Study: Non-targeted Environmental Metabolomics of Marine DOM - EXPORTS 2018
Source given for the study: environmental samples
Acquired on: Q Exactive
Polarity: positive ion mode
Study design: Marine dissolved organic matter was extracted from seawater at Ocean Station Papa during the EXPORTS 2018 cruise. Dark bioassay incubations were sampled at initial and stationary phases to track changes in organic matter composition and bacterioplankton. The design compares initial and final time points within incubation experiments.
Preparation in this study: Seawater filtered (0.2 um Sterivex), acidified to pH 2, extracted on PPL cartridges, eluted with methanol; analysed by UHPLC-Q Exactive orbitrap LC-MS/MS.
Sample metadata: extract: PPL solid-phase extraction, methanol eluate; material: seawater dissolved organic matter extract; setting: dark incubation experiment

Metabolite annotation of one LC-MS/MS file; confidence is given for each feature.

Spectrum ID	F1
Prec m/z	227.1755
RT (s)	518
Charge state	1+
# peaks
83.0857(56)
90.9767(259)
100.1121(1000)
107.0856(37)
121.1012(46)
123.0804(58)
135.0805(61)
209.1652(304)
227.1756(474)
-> The ion is C12H23N2O2+. Estimated probability 1.00.
Fragment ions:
  227.1756: precursor
  209.1652: C12H21N2O+ (loss of H2O)
  135.0805: C9H11O+ (loss of C3H12N2O)
  123.0804: C8H11O+ (loss of C4H12N2O)
  121.1012: C9H13+ (loss of C3H10N2O2)
  100.1121: C6H14N+ (loss of C6H9NO2)
  83.0857: C6H11+ (loss of C6H12N2O2)

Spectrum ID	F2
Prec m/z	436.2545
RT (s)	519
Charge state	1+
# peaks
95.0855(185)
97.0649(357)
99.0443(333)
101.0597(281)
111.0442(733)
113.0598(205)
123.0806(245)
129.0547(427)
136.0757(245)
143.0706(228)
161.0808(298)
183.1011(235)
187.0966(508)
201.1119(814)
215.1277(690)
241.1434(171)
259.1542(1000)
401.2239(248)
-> The ion is C20H38NO9+. Estimated probability 0.99.
Fragment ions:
  259.1542: C13H23O5+ (loss of C7H15NO4)
  241.1434: C13H21O4+ (loss of C7H17NO5)
  215.1277: C11H19O4+
  201.1119: C10H17O4+
  187.0966: C9H15O4+
  183.1011: C10H15O3+
  161.0808: C7H13O4+
  143.0706: C7H11O3+
  129.0547: C6H9O3+
  123.0806: C8H11O+
  113.0598: C6H9O2+
  111.0442: C6H7O2+
  101.0597: C5H9O2+
  99.0443: C5H7O2+
  97.0649: C6H9O+
  95.0855: C7H11+

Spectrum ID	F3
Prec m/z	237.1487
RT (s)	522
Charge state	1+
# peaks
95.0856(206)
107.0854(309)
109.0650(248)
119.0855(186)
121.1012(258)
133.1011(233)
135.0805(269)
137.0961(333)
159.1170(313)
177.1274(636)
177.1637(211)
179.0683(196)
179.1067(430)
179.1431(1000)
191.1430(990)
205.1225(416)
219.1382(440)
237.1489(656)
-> Ion C14H21O3+, likely [M+H]+ of C14H20O3; structure open. Estimated probability 0.85.
Fragment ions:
  237.1489: precursor
  219.1382: C14H19O2+ (loss of H2O)
  205.1225: C13H17O2+ (loss of CH4O)
  191.1430: C13H19O+ (loss of CH2O2)
  179.1431: C12H19O+ (loss of C2H2O2)
  179.1067: C11H15O2+ (loss of C3H6O)
  177.1274: C12H17O+ (loss of C2H4O2)
  159.1170: C12H15+ (loss of C2H6O3)
  137.0961: C9H13O+ (loss of C5H8O2)
  135.0805: C9H11O+ (loss of C5H10O2)
  133.1011: C10H13+ (loss of C4H8O3)
  121.1012: C9H13+ (loss of C5H8O3)
  119.0855: C9H11+ (loss of C5H10O3)
  109.0650: C7H9O+ (loss of C7H12O2)
  107.0854: C8H11+ (loss of C6H10O3)
  95.0856: C7H11+ (loss of C7H10O3)

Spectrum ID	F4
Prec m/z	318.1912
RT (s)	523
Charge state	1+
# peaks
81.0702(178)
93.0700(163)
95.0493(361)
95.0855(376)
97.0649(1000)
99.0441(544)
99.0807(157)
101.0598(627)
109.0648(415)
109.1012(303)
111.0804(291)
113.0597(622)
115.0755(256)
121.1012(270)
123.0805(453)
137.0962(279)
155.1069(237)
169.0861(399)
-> The ion is C15H28NO6+. Estimated probability 0.97.
Fragment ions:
  169.0861: C9H13O3+ (loss of C6H15NO3)
  155.1069: C9H15O2+ (loss of C6H13NO4)
  137.0962: C9H13O+ (loss of C6H15NO5)
  123.0805: C8H11O+ (loss of C7H17NO5)
  121.1012: C9H13+ (loss of C6H15NO6)
  115.0755: C6H11O2+
  113.0597: C6H9O2+
  111.0804: C7H11O+
  109.1012: C8H13+
  109.0648: C7H9O+
  101.0598: C5H9O2+
  99.0807: C6H11O+
  99.0441: C5H7O2+
  97.0649: C6H9O+
  95.0855: C7H11+
  95.0493: C6H7O+
  93.0700: C7H9+
  81.0702: C6H9+

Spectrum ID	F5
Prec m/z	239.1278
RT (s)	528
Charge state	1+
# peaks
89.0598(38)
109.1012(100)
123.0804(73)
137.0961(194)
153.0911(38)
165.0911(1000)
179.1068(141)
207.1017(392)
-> Ion C13H19O4+, likely [M+H]+ of C13H18O4; structure open. Estimated probability 0.83.
Fragment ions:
  207.1017: C12H15O3+ (loss of CH4O)
  179.1068: C11H15O2+ (loss of C2H4O2)
  165.0911: C10H13O2+ (loss of C3H6O2)
  137.0961: C9H13O+ (loss of C4H6O3)
  123.0804: C8H11O+ (loss of C5H8O3)
  109.1012: C8H13+ (loss of C5H6O4)

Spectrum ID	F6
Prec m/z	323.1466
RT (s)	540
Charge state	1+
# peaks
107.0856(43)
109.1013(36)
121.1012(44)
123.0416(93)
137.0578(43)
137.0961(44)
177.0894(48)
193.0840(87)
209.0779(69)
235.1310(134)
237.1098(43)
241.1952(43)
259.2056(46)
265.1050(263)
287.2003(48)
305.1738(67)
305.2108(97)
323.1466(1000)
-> Ion C15H24NaO6+, likely [M+Na]+ of C15H24O6; structure open. Estimated probability 0.96.
Possible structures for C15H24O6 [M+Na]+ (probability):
  6% C=C(C)C1(O)C2OC(C)(C)OC2COC12COC(C)(C)O2
  4% C=CCOC1C(C2COC(C)(C)O2)OC2OC(C)(C)OC21
  90% other
Fragment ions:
  323.1466: precursor
  265.1050: C12H18NaO5+ (loss of C3H6O)
  237.1098: C11H18NaO4+ (loss of C4H6O2)
  235.1310: C12H20NaO3+ (loss of C3H4O3)
  209.0779: C9H14NaO4+ (loss of C6H10O2)
  193.0840: C9H14NaO3+ (loss of C6H10O3)
  177.0894: C9H14NaO2+ (loss of C6H10O4)
  137.0961: C9H13O+ (loss of C6H11NaO5)
  137.0578: C6H10NaO2+ (loss of C9H14O4)
  123.0416: C5H8NaO2+
  121.1012: C9H13+
  109.1013: C8H13+
  107.0856: C8H11+

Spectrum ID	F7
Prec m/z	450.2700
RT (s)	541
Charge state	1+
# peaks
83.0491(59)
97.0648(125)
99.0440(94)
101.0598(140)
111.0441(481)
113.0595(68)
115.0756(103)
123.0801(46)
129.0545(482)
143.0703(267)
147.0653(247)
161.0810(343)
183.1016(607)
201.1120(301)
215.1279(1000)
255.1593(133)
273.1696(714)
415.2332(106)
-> Ion C21H40NO9+, likely [M+NH4]+ of C21H36O9; structure open. Estimated probability 0.96.
Fragment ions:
  415.2332: C21H35O8+ (loss of H2O + NH3)
  273.1696: C14H25O5+ (loss of C7H15NO4)
  255.1593: C14H23O4+ (loss of C7H17NO5)
  215.1279: C11H19O4+
  201.1120: C10H17O4+
  183.1016: C10H15O3+
  161.0810: C7H13O4+
  147.0653: C6H11O4+
  143.0703: C7H11O3+
  129.0545: C6H9O3+
  123.0801: C8H11O+
  115.0756: C6H11O2+
  113.0595: C6H9O2+
  111.0441: C6H7O2+
  101.0598: C5H9O2+
  99.0440: C5H7O2+
  97.0648: C6H9O+
  83.0491: C5H7O+

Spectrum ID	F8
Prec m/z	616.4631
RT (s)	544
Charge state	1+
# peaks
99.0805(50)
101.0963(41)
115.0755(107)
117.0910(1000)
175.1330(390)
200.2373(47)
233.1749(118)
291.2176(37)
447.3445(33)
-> PPG (10), CC(O)COC(C)COC(C)COC(C)COC(C)COC(C)COC(C)COC(C)COC(C)COC(C)CO or a close isomer (C30H62O11, [M+NH4]+). Estimated probability 0.94.
Possible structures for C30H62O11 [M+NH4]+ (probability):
  48% PPG (10), CC(O)COC(C)COC(C)COC(C)COC(C)COC(C)COC(C)COC(C)COC(C)COC(C)CO
  10% CC(O)COC(C)COC(C)COC(C)COC(C)COCC(C)OCC(C)OCC(C)OCC(C)OCC(C)O
  42% other
Fragment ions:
  233.1749: C12H25O4+
  200.2373: C13H30N+
  175.1330: C9H19O3+
  117.0910: C6H13O2+
  115.0755: C6H11O2+
  101.0963: C6H13O+
  99.0805: C6H11O+

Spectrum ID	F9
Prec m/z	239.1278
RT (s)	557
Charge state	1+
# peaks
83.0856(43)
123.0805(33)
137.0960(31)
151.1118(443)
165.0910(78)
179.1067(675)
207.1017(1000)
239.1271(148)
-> The ion is C13H19O4+. Estimated probability 1.00.
Fragment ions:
  239.1271: precursor
  207.1017: C12H15O3+ (loss of CH4O)
  179.1067: C11H15O2+ (loss of C2H4O2)
  165.0910: C10H13O2+ (loss of C3H6O2)
  151.1118: C10H15O+ (loss of C3H4O3)
  83.0856: C6H11+ (loss of C7H8O4)

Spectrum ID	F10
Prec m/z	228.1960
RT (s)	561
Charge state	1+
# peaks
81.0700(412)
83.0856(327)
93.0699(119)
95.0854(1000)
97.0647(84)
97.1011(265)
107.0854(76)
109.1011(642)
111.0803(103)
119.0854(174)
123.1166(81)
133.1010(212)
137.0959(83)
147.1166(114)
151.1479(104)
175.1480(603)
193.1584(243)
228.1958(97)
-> The ion is C13H26NO2+. Estimated probability 1.00.
Fragment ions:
  228.1958: precursor
  193.1584: C13H21O+ (loss of H2O + NH3)
  175.1480: C13H19+ (loss of 2 H2O + NH3)
  151.1479: C11H19+ (loss of C2H7NO2)
  147.1166: C11H15+ (loss of C2H11NO2)
  133.1010: C10H13+ (loss of C3H13NO2)
  123.1166: C9H15+ (loss of C4H11NO2)
  119.0854: C9H11+ (loss of C4H15NO2)
  111.0803: C7H11O+ (loss of C6H15NO)
  109.1011: C8H13+ (loss of C5H13NO2)
  107.0854: C8H11+ (loss of C5H15NO2)
  97.1011: C7H13+ (loss of C6H13NO2)
  97.0647: C6H9O+ (loss of C7H17NO)
  95.0854: C7H11+ (loss of C6H15NO2)
  93.0699: C7H9+ (loss of C6H17NO2)
  83.0856: C6H11+ (loss of C7H15NO2)
  81.0700: C6H9+ (loss of C7H17NO2)

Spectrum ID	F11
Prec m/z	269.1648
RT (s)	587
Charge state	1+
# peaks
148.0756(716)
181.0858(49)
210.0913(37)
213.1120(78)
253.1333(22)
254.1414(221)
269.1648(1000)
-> Michler`s ketone, C17H20N2O, [M+H]+, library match (level 2). SMILES CN(C)c1ccc(C(=O)c2ccc(N(C)C)cc2)cc1.
Fragment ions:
  269.1648: precursor
  254.1414: C16H18N2O+•
  253.1333: C16H17N2O+ (loss of CH4)
  210.0913: C14H12NO+ (loss of C3H9N)
  148.0756: C9H10NO+ (loss of C8H11N)

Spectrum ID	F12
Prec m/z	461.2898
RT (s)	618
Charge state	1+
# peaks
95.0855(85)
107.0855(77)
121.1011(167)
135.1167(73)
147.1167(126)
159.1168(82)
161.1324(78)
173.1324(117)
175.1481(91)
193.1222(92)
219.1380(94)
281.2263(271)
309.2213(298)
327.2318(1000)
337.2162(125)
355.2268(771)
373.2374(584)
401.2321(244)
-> The ion is C27H41O6+. Estimated probability 0.99.
Fragment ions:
  401.2321: C24H33O5+ (loss of C3H8O)
  373.2374: C23H33O4+ (loss of C4H8O2)
  355.2268: C23H31O3+ (loss of C4H10O3)
  327.2318: C22H31O2+ (loss of C5H10O4)
  309.2213: C22H29O+ (loss of C5H12O5)
  281.2263: C21H29+ (loss of C6H12O6)
  219.1380: C14H19O2+
  193.1222: C12H17O2+
  175.1481: C13H19+
  173.1324: C13H17+
  161.1324: C12H17+
  159.1168: C12H15+
  147.1167: C11H15+
  135.1167: C10H15+
  121.1011: C9H13+
  107.0855: C8H11+
  95.0855: C7H11+

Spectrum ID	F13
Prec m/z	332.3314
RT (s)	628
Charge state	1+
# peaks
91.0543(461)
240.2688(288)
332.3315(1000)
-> Benzyl-dimethyl-tetradecylammonium, CCCCCCCCCCCCCC[N+](C)(C)Cc1ccccc1 or a close isomer (C23H42N, [M]+). Likely class: Benzene and substituted derivatives. Estimated probability 0.99.
Possible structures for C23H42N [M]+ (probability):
  99% Benzyl-dimethyl-tetradecylammonium, CCCCCCCCCCCCCC[N+](C)(C)Cc1ccccc1
  1% other
Fragment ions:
  332.3315: precursor
  240.2688: C16H34N+ (loss of C7H8)
  91.0543: C7H7+

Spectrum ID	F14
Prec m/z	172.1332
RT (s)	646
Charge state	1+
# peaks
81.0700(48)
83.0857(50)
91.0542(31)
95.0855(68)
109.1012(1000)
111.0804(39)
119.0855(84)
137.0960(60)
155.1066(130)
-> Ion C9H18NO2+, likely [M+NH4]+ of C9H14O2; structure open. Estimated probability 0.83.
Fragment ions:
  155.1066: C9H15O2+ (loss of NH3)
  137.0960: C9H13O+ (loss of H2O + NH3)
  119.0855: C9H11+ (loss of 2 H2O + NH3)
  109.1012: C8H13+ (loss of CH5NO2)
  95.0855: C7H11+ (loss of C2H7NO2)
  83.0857: C6H11+ (loss of C3H7NO2)
  81.0700: C6H9+ (loss of C3H9NO2)

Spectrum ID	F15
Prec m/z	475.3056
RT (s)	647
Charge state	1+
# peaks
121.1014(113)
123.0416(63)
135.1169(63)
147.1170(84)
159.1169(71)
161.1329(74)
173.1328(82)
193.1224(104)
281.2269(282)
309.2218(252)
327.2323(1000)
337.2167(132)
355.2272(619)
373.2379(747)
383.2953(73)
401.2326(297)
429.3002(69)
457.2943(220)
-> The ion is C28H43O6+. Likely class: Prenol lipids. Estimated probability 0.99.
Fragment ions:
  457.2943: C28H41O5+ (loss of H2O)
  429.3002: C27H41O4+ (loss of CH2O2)
  401.2326: C24H33O5+ (loss of C4H10O)
  383.2953: C26H39O2+ (loss of C2H4O4)
  373.2379: C23H33O4+ (loss of C5H10O2)
  355.2272: C23H31O3+ (loss of C5H12O3)
  327.2323: C22H31O2+ (loss of C6H12O4)
  309.2218: C22H29O+ (loss of C6H14O5)
  281.2269: C21H29+ (loss of C7H14O6)
  193.1224: C12H17O2+
  173.1328: C13H17+
  161.1329: C12H17+
  159.1169: C12H15+
  147.1170: C11H15+
  135.1169: C10H15+
  121.1014: C9H13+

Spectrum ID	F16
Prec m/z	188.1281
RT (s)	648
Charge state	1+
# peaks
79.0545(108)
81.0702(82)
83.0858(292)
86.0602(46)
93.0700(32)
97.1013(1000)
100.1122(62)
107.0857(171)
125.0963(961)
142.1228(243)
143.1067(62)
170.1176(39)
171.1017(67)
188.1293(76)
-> The ion is C9H18NO3+. Estimated probability 1.00.
Fragment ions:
  188.1293: precursor
  171.1017: C9H15O3+ (loss of NH3)
  143.1067: C8H15O2+ (loss of CH3NO)
  142.1228: C8H16NO+ (loss of CH2O2)
  125.0963: C8H13O+ (loss of CH5NO2)
  107.0857: C8H11+ (loss of CH7NO3)
  100.1122: C6H14N+ (loss of C3H4O3)
  97.1013: C7H13+ (loss of C2H5NO3)
  86.0602: C4H8NO+ (loss of C5H10O2)
  83.0858: C6H11+ (loss of C3H7NO3)
  81.0702: C6H9+ (loss of C3H9NO3)
  79.0545: C6H7+ (loss of C3H11NO3)

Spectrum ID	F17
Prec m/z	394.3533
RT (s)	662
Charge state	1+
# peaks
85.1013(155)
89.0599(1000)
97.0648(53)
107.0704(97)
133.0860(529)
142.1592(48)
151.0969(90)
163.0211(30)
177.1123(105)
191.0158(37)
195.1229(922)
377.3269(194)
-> Ion C21H48NO5+, likely [M+NH4]+ of C21H44O5; structure open. Likely class: Organooxygen compounds. Estimated probability 0.95.
Possible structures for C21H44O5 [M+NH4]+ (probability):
  13% 2-[2-[2-(2-tridecoxyethoxy)ethoxy]ethoxy]ethanol, CCCCCCCCCCCCCOCCOCCOCCOCCO
  6% 2-[2-[2-(2-tridecan-7-yloxyethoxy)ethoxy]ethoxy]ethanol, CCCCCCC(CCCCCC)OCCOCCOCCOCCO
  4% CCCCCCCCCCCC(C)OCCOCCOCCOCCO (in silico)
  77% other
Fragment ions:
  377.3269: C21H45O5+ (loss of NH3)
  195.1229: C8H19O5+ (loss of C13H29N)
  151.0969: C6H15O4+
  107.0704: C4H11O3+
  97.0648: C6H9O+
  85.1013: C6H13+

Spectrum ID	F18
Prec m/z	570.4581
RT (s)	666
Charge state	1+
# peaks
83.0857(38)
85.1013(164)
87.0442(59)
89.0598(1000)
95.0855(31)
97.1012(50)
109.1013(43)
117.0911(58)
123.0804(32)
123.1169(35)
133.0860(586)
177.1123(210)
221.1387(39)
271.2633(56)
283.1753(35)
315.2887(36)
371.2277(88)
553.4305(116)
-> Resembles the [M+NH4]+ spectrum of Polidocanol (CCCCCCCCCCCCOCCOCCOCCOCCOCCOCCOCCOCCOCCO, m/z 600.4681); the precursor differs by -CH2O. Likely C29H60O9, observed as [M+NH4]+. Treat the relationship as a lead only.
Fragment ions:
  553.4305: C29H61O9+ (loss of NH3)
  371.2277: C16H35O9+ (loss of C13H29N)
  283.1753: C12H27O7+
  271.2633: C17H35O2+
  221.1387: C10H21O5+
  177.1123: C8H17O4+
  133.0860: C6H13O3+
  117.0911: C6H13O2+
  97.1012: C7H13+
  89.0598: C4H9O2+
  87.0442: C4H7O2+
  85.1013: C6H13+
  83.0857: C6H11+

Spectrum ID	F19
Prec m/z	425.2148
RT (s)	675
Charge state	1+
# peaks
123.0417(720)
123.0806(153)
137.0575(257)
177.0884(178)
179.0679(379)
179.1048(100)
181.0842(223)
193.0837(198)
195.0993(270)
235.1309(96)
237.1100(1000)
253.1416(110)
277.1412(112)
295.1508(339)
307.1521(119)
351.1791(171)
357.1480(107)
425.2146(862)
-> Ion C20H34NaO8+, likely [M+Na]+ of C20H34O8; structure open. Estimated probability 0.91.
Fragment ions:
  425.2146: precursor
  307.1521: C15H24NaO5+ (loss of C5H10O3)
  277.1412: C14H22NaO4+ (loss of C6H12O4)
  253.1416: C12H22NaO4+ (loss of C8H12O4)
  237.1100: C11H18NaO4+ (loss of C9H16O4)
  235.1309: C12H20NaO3+ (loss of C8H14O5)
  195.0993: C9H16NaO3+
  193.0837: C9H14NaO3+
  181.0842: C8H14NaO3+
  179.1048: C9H16NaO2+
  179.0679: C8H12NaO3+
  177.0884: C9H14NaO2+
  137.0575: C6H10NaO2+
  123.0806: C8H11O+
  123.0417: C5H8NaO2+

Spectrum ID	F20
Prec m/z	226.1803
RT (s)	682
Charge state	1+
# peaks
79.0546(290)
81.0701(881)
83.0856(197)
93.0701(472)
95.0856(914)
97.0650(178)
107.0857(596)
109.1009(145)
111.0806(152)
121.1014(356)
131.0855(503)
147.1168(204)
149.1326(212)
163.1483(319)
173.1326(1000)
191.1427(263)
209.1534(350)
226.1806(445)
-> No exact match. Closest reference: Brassylic acid, O=C(O)CCCCCCCCCCCC(=O)O ([M+H-H2O]+ 227.1642), shifted by -0.9840 (+HN -O). Ion formula C13H24NO2+. Most simply O replaced by NH (such as acid to amide), position undetermined. Treat the relationship as a lead only.
Fragment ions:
  226.1806: precursor
  209.1534: C13H21O2+ (loss of NH3)
  191.1427: C13H19O+ (loss of H2O + NH3)
  173.1326: C13H17+ (loss of 2 H2O + NH3)
  163.1483: C12H19+ (loss of CH5NO2)
  149.1326: C11H17+ (loss of C2H7NO2)
  147.1168: C11H15+ (loss of C2H9NO2)
  131.0855: C10H11+ (loss of C3H13NO2)
  121.1014: C9H13+ (loss of C4H11NO2)
  111.0806: C7H11O+ (loss of C6H13NO)
  109.1009: C8H13+ (loss of C5H11NO2)
  107.0857: C8H11+ (loss of C5H13NO2)
  97.0650: C6H9O+ (loss of C7H15NO)
  95.0856: C7H11+ (loss of C6H13NO2)
  93.0701: C7H9+ (loss of C6H15NO2)
  83.0856: C6H11+ (loss of C7H13NO2)
  81.0701: C6H9+ (loss of C7H15NO2)
  79.0546: C6H7+ (loss of C7H17NO2)

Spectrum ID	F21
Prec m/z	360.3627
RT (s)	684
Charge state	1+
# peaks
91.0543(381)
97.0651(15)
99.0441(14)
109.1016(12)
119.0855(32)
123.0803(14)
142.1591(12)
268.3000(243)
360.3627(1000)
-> Cetalkonium, CCCCCCCCCCCCCCCC[N+](C)(C)Cc1ccccc1 or a close isomer (C25H46N, [M]+). Estimated probability 0.96.
Possible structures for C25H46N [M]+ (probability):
  96% Cetalkonium, CCCCCCCCCCCCCCCC[N+](C)(C)Cc1ccccc1
  4% other
Fragment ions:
  360.3627: precursor
  268.3000: C18H38N+ (loss of C7H8)
  119.0855: C9H11+
  91.0543: C7H7+

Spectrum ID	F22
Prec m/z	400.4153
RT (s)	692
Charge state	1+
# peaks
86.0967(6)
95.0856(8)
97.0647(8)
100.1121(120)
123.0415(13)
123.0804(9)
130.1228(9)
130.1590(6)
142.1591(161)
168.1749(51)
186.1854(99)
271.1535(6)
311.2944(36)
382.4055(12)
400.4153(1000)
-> Ion C25H54NO2+, likely [M+H]+ of C25H53NO2; structure open. Estimated probability 0.92.
Fragment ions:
  400.4153: precursor
  382.4055: C25H52NO+ (loss of H2O)
  186.1854: C11H24NO+
  168.1749: C11H22N+
  142.1591: C9H20N+
  130.1228: C7H16NO+
  100.1121: C6H14N+
  97.0647: C6H9O+
  95.0856: C7H11+

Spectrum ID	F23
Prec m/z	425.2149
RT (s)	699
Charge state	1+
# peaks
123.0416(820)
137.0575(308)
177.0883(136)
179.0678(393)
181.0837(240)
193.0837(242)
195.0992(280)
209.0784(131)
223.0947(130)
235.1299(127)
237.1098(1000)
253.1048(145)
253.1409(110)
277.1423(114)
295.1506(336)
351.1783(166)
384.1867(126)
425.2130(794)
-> Ion C20H34NaO8+, likely [M+Na]+ of C20H34O8; structure open. Estimated probability 0.93.
Fragment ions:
  425.2130: precursor
  351.1783: C17H28NaO6+ (loss of C3H6O2)
  253.1409: C12H22NaO4+ (loss of C8H12O4)
  253.1048: C11H18NaO5+ (loss of C9H16O3)
  237.1098: C11H18NaO4+ (loss of C9H16O4)
  235.1299: C12H20NaO3+ (loss of C8H14O5)
  223.0947: C10H16NaO4+
  209.0784: C9H14NaO4+
  195.0992: C9H16NaO3+
  193.0837: C9H14NaO3+
  181.0837: C8H14NaO3+
  179.0678: C8H12NaO3+
  177.0883: C9H14NaO2+
  137.0575: C6H10NaO2+
  123.0416: C5H8NaO2+

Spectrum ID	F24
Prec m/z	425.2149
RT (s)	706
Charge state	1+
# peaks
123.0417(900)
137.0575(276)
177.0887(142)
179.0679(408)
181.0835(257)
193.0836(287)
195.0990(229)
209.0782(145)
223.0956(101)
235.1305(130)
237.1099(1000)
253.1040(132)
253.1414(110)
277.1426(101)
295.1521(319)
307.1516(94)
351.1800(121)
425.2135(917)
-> Ion C20H34NaO8+, likely [M+Na]+ of C20H34O8; structure open. Estimated probability 0.93.
Fragment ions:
  425.2135: precursor
  351.1800: C19H27O6+ (loss of CH7NaO2)
  307.1516: C15H24NaO5+ (loss of C5H10O3)
  295.1521: C14H24NaO5+ (loss of C6H10O3)
  253.1414: C12H22NaO4+ (loss of C8H12O4)
  253.1040: C11H18NaO5+ (loss of C9H16O3)
  237.1099: C11H18NaO4+ (loss of C9H16O4)
  235.1305: C12H20NaO3+ (loss of C8H14O5)
  209.0782: C9H14NaO4+
  195.0990: C9H16NaO3+
  193.0836: C9H14NaO3+
  181.0835: C8H14NaO3+
  179.0679: C8H12NaO3+
  177.0887: C9H14NaO2+
  137.0575: C6H10NaO2+
  123.0417: C5H8NaO2+

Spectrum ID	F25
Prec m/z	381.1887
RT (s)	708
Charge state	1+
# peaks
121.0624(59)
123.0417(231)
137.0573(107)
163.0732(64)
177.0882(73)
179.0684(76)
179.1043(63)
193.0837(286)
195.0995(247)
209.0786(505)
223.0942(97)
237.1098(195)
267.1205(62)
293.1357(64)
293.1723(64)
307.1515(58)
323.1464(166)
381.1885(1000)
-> Ion C18H30NaO7+, likely [M+Na]+ of C18H30O7; structure open. Estimated probability 0.96.
Fragment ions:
  381.1885: precursor
  323.1464: C15H24NaO6+ (loss of C3H6O)
  307.1515: C15H24NaO5+ (loss of C3H6O2)
  293.1723: C15H26NaO4+ (loss of C3H4O3)
  293.1357: C14H22NaO5+ (loss of C4H8O2)
  267.1205: C12H20NaO5+ (loss of C6H10O2)
  237.1098: C11H18NaO4+ (loss of C7H12O3)
  223.0942: C10H16NaO4+ (loss of C8H14O3)
  209.0786: C9H14NaO4+ (loss of C9H16O3)
  195.0995: C9H16NaO3+ (loss of C9H14O4)
  193.0837: C9H14NaO3+ (loss of C9H16O4)
  179.1043: C9H16NaO2+
  179.0684: C8H12NaO3+
  177.0882: C9H14NaO2+
  163.0732: C8H12NaO2+
  137.0573: C6H10NaO2+
  123.0417: C5H8NaO2+
  121.0624: C6H10NaO+

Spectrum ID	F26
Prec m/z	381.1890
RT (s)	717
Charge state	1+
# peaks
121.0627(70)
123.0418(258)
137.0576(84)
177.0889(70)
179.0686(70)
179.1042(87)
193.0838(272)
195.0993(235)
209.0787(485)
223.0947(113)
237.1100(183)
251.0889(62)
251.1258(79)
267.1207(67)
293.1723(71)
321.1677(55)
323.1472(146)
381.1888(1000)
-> Ion C18H30NaO7+, likely [M+Na]+ of C18H30O7; structure open. Estimated probability 0.96.
Fragment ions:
  381.1888: precursor
  323.1472: C15H24NaO6+ (loss of C3H6O)
  321.1677: C16H26NaO5+ (loss of C2H4O2)
  293.1723: C15H26NaO4+ (loss of C3H4O3)
  267.1207: C12H20NaO5+ (loss of C6H10O2)
  251.1258: C12H20NaO4+ (loss of C6H10O3)
  251.0889: C11H16NaO5+ (loss of C7H14O2)
  237.1100: C11H18NaO4+ (loss of C7H12O3)
  223.0947: C10H16NaO4+ (loss of C8H14O3)
  209.0787: C9H14NaO4+ (loss of C9H16O3)
  195.0993: C9H16NaO3+ (loss of C9H14O4)
  193.0838: C9H14NaO3+ (loss of C9H16O4)
  179.1042: C9H16NaO2+
  179.0686: C8H12NaO3+
  177.0889: C9H14NaO2+
  137.0576: C6H10NaO2+
  123.0418: C5H8NaO2+
  121.0627: C6H10NaO+

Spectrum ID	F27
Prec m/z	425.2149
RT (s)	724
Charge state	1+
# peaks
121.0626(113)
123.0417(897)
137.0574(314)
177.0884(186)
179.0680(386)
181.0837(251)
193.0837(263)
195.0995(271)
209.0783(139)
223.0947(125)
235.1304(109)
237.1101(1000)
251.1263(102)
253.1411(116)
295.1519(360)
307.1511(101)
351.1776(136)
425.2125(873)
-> Ion C20H34NaO8+, likely [M+Na]+ of C20H34O8; structure open. Estimated probability 0.93.
Fragment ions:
  425.2125: precursor
  351.1776: C17H28NaO6+ (loss of C3H6O2)
  307.1511: C15H24NaO5+ (loss of C5H10O3)
  295.1519: C14H24NaO5+ (loss of C6H10O3)
  253.1411: C12H22NaO4+ (loss of C8H12O4)
  251.1263: C12H20NaO4+ (loss of C8H14O4)
  237.1101: C11H18NaO4+ (loss of C9H16O4)
  235.1304: C12H20NaO3+ (loss of C8H14O5)
  223.0947: C10H16NaO4+
  209.0783: C9H14NaO4+
  195.0995: C9H16NaO3+
  193.0837: C9H14NaO3+
  181.0837: C8H14NaO3+
  179.0680: C8H12NaO3+
  177.0884: C9H14NaO2+
  137.0574: C6H10NaO2+
  123.0417: C5H8NaO2+
  121.0626: C6H10NaO+

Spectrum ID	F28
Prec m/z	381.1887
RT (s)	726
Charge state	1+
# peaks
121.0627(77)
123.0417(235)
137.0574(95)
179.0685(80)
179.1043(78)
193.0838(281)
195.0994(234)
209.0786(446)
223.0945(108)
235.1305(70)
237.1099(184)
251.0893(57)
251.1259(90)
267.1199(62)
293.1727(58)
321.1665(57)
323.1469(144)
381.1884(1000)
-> Ion C18H30NaO7+, likely [M+Na]+ of C18H30O7; structure open. Estimated probability 0.96.
Fragment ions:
  381.1884: precursor
  323.1469: C15H24NaO6+ (loss of C3H6O)
  321.1665: C16H26NaO5+ (loss of C2H4O2)
  293.1727: C15H26NaO4+ (loss of C3H4O3)
  267.1199: C12H20NaO5+ (loss of C6H10O2)
  251.1259: C12H20NaO4+ (loss of C6H10O3)
  251.0893: C11H16NaO5+ (loss of C7H14O2)
  237.1099: C11H18NaO4+ (loss of C7H12O3)
  235.1305: C12H20NaO3+ (loss of C6H10O4)
  223.0945: C10H16NaO4+ (loss of C8H14O3)
  209.0786: C9H14NaO4+ (loss of C9H16O3)
  195.0994: C9H16NaO3+ (loss of C9H14O4)
  193.0838: C9H14NaO3+ (loss of C9H16O4)
  179.1043: C9H16NaO2+
  179.0685: C8H12NaO3+
  137.0574: C6H10NaO2+
  123.0417: C5H8NaO2+
  121.0627: C6H10NaO+

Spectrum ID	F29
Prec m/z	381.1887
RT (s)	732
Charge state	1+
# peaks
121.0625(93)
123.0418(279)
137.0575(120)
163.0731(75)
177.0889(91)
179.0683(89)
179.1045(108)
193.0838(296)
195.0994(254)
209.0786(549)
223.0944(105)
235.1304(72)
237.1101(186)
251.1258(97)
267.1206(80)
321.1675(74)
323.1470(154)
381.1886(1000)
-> Ion C18H30NaO7+, likely [M+Na]+ of C18H30O7; structure open. Estimated probability 0.96.
Fragment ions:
  381.1886: precursor
  323.1470: C15H24NaO6+ (loss of C3H6O)
  321.1675: C16H26NaO5+ (loss of C2H4O2)
  267.1206: C12H20NaO5+ (loss of C6H10O2)
  251.1258: C12H20NaO4+ (loss of C6H10O3)
  237.1101: C11H18NaO4+ (loss of C7H12O3)
  235.1304: C12H20NaO3+ (loss of C6H10O4)
  223.0944: C10H16NaO4+ (loss of C8H14O3)
  209.0786: C9H14NaO4+ (loss of C9H16O3)
  195.0994: C9H16NaO3+ (loss of C9H14O4)
  193.0838: C9H14NaO3+ (loss of C9H16O4)
  179.1045: C9H16NaO2+
  179.0683: C8H12NaO3+
  177.0889: C9H14NaO2+
  163.0731: C8H12NaO2+
  137.0575: C6H10NaO2+
  123.0418: C5H8NaO2+
  121.0625: C6H10NaO+
